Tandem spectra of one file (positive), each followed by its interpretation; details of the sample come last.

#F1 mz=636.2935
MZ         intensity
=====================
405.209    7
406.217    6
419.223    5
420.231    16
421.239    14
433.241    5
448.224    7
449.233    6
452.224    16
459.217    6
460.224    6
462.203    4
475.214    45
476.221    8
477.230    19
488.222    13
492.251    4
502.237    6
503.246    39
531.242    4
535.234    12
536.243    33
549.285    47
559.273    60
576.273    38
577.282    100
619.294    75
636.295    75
Not annotated. tR 15.0 min.

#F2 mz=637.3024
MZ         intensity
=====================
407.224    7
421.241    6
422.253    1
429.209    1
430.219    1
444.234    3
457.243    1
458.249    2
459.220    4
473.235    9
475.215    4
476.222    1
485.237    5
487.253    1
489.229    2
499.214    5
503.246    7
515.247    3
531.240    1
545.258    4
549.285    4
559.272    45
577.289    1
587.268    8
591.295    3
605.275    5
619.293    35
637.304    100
C37H41N4O6+; most likely C37H40N4O6 as [M+H]+. No structure assigned. Class: Tetrapyrroles and derivatives. (p = 0.95). tR 15.1 min.
Assigned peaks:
m/z 637.304 C37H41N4O6+ (precursor)
m/z 619.293 C37H39N4O5+
m/z 605.275 C36H37N4O5+
m/z 587.268 C36H35N4O4+
m/z 559.272 C35H35N4O3+
m/z 499.214 C31H31O6+
m/z 485.237 C34H31NO2+•
m/z 473.235 C31H29N4O+
m/z 444.234 C32H30NO+
m/z 421.241 C30H31NO+•
m/z 407.224 C27H27N4+

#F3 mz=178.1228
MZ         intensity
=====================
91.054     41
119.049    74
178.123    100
The ion is C11H16NO+. (p = 1.00). tR 15.3 min.
Possible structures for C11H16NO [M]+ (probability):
trimethyl(phenacyl)azanium, C[N+](C)(C)CC(=O)c1ccccc1: 28%
(2-formylphenyl)methyl-trimethylazanium, C[N+](C)(C)Cc1ccccc1C=O: 18%
[(E)-2-(4-hydroxyphenyl)ethenyl]-trimethylazanium, C[N+](C)(C)C=Cc1ccc(O)cc1: 13%
trimethyl-(4-methylbenzoyl)azanium, Cc1ccc(C(=O)[N+](C)(C)C)cc1: 5%
something else: 36%
Assigned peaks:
m/z 178.123 C11H16NO+ (precursor)
m/z 119.049 C8H7O+
m/z 91.054 C7H7+

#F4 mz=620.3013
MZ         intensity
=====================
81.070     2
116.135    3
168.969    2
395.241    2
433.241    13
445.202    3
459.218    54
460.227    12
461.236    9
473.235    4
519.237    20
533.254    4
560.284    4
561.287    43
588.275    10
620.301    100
No confident match or formula. tR 15.3 min.

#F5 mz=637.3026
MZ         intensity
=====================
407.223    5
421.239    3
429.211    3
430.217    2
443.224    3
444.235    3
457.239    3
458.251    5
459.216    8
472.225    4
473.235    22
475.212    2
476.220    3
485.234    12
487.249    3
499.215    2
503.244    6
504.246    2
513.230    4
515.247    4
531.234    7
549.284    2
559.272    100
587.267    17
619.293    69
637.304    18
C37H41N4O6+; most likely C37H40N4O6 as [M+H]+. No structure assigned. Class: Tetrapyrroles and derivatives. (p = 0.96). tR 14.9 min.
Assigned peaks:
m/z 637.304 C37H41N4O6+ (precursor)
m/z 619.293 C37H39N4O5+
m/z 587.267 C36H35N4O4+
m/z 559.272 C35H35N4O3+

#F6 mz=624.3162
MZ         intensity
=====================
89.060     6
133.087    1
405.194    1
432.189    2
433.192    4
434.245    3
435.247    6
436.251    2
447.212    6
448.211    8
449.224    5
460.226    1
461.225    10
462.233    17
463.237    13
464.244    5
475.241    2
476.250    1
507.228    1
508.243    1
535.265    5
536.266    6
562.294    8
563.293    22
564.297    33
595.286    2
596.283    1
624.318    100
No confident match or formula. tR 15.2 min.

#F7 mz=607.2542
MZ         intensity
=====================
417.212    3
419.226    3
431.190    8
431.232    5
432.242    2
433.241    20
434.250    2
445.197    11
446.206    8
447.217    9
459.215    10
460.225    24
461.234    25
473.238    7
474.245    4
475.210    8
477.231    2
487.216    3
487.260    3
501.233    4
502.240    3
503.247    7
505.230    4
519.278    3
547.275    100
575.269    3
Unknown. tR 15.3 min.

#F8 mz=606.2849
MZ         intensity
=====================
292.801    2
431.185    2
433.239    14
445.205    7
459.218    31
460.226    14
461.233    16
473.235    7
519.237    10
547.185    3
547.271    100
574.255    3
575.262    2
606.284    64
Unknown. tR 15.1 min.

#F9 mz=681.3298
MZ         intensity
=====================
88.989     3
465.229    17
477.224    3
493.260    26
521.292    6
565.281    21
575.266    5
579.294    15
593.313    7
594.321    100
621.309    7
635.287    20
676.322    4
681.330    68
Not annotated. tR 15.1 min.

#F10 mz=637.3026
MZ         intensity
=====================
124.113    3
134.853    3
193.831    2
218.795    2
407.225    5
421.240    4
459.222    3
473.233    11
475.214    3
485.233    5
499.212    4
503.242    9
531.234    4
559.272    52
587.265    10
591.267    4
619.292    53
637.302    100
C37H41N4O6+; most likely C37H40N4O6 as [M+H]+. No structure assigned. Class: Tetrapyrroles and derivatives. (p = 0.95). tR 15.3 min.
Assigned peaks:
m/z 637.302 C37H41N4O6+ (precursor)
m/z 619.292 C37H39N4O5+
m/z 587.265 C36H35N4O4+
m/z 559.272 C35H35N4O3+
m/z 499.212 C31H31O6+
m/z 421.240 C28H29N4+
m/z 407.225 C27H27N4+
m/z 124.113 C8H14N+

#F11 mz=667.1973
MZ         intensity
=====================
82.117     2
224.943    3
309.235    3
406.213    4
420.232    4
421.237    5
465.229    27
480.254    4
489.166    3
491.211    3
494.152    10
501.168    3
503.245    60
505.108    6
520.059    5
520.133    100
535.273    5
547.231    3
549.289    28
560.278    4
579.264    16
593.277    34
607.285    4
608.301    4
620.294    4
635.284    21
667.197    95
No confident match or formula. tR 15.4 min.

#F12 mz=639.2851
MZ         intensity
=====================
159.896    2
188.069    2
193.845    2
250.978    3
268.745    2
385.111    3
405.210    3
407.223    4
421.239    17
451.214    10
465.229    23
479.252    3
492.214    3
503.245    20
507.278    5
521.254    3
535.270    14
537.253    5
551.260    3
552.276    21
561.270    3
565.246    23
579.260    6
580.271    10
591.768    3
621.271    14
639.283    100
Best formula C33H39FN4O8 as [M+H]+; not identified further. tR 14.9 min.
Assigned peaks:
m/z 639.283 C33H40FN4O8+ (precursor)
m/z 621.271 C33H38FN4O7+
m/z 579.260 C31H37N3O8+•
m/z 561.270 C31H37N4O6+
m/z 552.276 C32H39FNO6+
m/z 405.210 C24H26FN4O+
m/z 385.111 C24H16FNO3+•
m/z 188.069 C3H11FN3O5+

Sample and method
Study organism: Solanum lycopersicum
MS platform: Q Exactive
Study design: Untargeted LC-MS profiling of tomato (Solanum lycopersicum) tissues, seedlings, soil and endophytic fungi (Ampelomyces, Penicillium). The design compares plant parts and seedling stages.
Extract: methanol-water (1:1)
Method: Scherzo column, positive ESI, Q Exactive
Dataset: Tomato Endophyte Positive Mode
